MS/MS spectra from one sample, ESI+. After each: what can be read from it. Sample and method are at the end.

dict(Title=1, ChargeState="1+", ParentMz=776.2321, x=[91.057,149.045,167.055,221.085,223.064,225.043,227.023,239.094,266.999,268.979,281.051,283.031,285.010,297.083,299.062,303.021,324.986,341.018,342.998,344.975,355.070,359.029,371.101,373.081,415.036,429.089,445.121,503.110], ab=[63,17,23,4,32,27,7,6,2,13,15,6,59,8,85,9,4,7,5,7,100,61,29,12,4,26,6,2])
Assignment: Unassigned. Retention time: 12.9 min.

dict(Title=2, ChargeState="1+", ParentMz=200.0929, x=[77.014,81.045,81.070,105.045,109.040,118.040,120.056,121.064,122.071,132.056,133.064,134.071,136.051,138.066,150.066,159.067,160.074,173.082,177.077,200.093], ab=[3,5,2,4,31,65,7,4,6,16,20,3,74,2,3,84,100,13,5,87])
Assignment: The ion is C10H10N5+. Retention time: 13.0 min.
Fragment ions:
- 81.045: C4H5N2+
- 118.040: C6H4N3+ (loss of C4H6N2)
- 120.056: C6H6N3+ (loss of C4H4N2)
- 122.071: C6H8N3+ (loss of C4H2N2)
- 132.056: C7H6N3+ (loss of C3H4N2)
- 133.064: C7H7N3+•
- 159.067: C8H7N4+ (loss of C2H3N)
- 160.074: C8H8N4+•
- 173.082: C9H9N4+ (loss of HCN)
- 200.093: C10H10N5+ (precursor)

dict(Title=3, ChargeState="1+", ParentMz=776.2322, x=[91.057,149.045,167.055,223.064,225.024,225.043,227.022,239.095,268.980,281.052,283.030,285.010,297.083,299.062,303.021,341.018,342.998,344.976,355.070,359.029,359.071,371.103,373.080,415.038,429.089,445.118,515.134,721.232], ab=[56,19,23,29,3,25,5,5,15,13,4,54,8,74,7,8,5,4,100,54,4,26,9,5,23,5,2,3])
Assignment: No confident match or formula. Retention time: 13.0 min.

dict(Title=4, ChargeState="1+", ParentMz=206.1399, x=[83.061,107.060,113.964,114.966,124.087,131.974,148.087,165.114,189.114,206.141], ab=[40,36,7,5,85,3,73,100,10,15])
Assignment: The ion is C10H16N5+. Retention time: 13.1 min.
Fragment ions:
- 83.061: C4H7N2+
- 107.060: C6H7N2+ (loss of C4H9N3)
- 124.087: C6H10N3+ (loss of C4H6N2)
- 148.087: C8H10N3+ (loss of C2H6N2)
- 165.114: C8H13N4+ (loss of C2H3N)
- 189.114: C10H13N4+ (loss of NH3)
- 206.141: C10H16N5+ (precursor)

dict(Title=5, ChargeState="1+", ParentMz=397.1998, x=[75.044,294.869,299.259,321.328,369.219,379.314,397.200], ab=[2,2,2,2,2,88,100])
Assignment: Unknown. Retention time: 13.1 min.

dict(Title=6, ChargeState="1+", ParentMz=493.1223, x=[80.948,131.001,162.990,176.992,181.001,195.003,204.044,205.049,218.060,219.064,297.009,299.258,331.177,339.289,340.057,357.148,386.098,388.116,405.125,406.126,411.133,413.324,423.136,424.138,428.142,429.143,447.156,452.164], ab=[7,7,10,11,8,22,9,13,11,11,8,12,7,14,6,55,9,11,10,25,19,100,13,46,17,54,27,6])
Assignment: No annotation. Retention time: 13.1 min.

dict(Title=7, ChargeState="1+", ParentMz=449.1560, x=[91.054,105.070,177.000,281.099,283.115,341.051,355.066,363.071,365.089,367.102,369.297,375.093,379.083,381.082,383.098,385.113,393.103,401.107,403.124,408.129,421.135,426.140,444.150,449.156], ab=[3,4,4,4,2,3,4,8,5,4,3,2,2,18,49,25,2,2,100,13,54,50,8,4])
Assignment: No annotation. Retention time: 13.1 min.

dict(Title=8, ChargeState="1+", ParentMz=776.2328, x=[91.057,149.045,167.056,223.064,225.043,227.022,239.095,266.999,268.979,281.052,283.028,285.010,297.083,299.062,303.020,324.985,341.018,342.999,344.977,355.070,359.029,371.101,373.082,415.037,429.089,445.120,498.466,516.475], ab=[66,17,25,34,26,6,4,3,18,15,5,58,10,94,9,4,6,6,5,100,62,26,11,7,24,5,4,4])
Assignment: Unknown. Retention time: 13.2 min.

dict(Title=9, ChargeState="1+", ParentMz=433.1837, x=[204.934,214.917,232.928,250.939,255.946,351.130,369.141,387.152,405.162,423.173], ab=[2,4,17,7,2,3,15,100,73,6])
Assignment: No annotation. Retention time: 13.2 min.

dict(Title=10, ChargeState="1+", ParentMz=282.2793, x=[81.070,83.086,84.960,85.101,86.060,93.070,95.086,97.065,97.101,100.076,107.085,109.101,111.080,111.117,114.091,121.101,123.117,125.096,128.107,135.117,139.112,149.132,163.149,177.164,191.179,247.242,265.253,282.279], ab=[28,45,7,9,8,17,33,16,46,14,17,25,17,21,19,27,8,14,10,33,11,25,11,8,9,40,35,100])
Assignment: Lipid FA 18:1 amide (C18H35NO, [M+H]+), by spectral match. Class: fatty acid amide. Retention time: 13.3 min.
Fragment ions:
- 81.070: C6H9+
- 83.086: C6H11+
- 85.101: C6H13+
- 86.060: C4H8NO+
- 93.070: C7H9+
- 95.086: C7H11+
- 97.065: C6H9O+
- 97.101: C7H13+
- 100.076: C5H10NO+
- 107.085: C8H11+
- 109.101: C8H13+
- 111.080: C7H11O+
- 111.117: C8H15+
- 114.091: C6H12NO+
- 121.101: C9H13+
- 123.117: C9H15+
- 125.096: C8H13O+
- 128.107: C7H14NO+
- 135.117: C10H15+
- 139.112: C9H15O+
- 149.132: C11H17+
- 247.242: C18H31+ (loss of H2O + NH3)
- 265.253: C18H33O+ (loss of NH3)
- 282.279: C18H36NO+ (precursor)

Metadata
Source given for the study: environmental samples
MS platform: Q Exactive
Study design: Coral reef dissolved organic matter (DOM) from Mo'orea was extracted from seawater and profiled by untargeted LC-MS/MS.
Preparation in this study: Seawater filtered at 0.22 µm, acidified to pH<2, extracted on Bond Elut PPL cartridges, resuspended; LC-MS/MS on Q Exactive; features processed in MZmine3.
Method: Q Exactive LC-MS/MS, PPL extract
Material: seawater DOM (PPL extract)
Setting: coral reef, Mo'orea
Dataset: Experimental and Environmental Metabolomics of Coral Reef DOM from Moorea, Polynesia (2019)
